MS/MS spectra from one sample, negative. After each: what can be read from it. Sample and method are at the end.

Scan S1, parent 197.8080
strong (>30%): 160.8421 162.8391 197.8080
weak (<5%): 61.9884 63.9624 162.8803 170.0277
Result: No confident match or formula. Observed at 1.2 min. Energy setting: 57.

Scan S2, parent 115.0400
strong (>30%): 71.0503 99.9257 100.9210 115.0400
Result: Likely formula C5H8O3 ([M-H]-, ion C5H7O3-). (p = 0.95). Observed at 1.0 min. Energy setting: 57.
Possible structures for C5H8O3 [M-H]- (probability): 3-Oxopentanoic acid, CCC(=O)CC(=O)O (0.29); 5-oxopentanoate, O=CCCCC(=O)O (0.09); 4-hydroxypent-2-enoic acid, CC(O)C=CC(=O)O (0.08); alpha-Ketoisovaleric acid, CC(C)C(=O)C(=O)O (0.05); none of these (0.49)

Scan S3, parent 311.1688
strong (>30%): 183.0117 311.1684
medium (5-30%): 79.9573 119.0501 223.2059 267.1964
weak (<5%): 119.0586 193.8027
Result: Likely formula C17H28O3S ([M-H]-, ion C17H27O3S-). Class: Benzene and substituted derivatives. (p = 0.97). Observed at 1.2 min. Energy setting: 57.
Possible structures for C17H28O3S [M-H]- (probability): 4-undecan-3-ylbenzenesulfonic acid, CCCCCCCCC(CC)c1ccc(S(=O)(=O)O)cc1 (0.08); 4-undecan-2-ylbenzenesulfonic acid, CCCCCCCCCC(C)c1ccc(S(=O)(=O)O)cc1 (0.08); none of these (0.84)

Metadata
Organism: Homo sapiens
Acquired on: Thermo Q Exactive HF hybrid Orbitrap
Run details: material: A549 cells; strain: A549; time: 4 days; treatment: mock infection (DMEM only); genotype: Human
Study: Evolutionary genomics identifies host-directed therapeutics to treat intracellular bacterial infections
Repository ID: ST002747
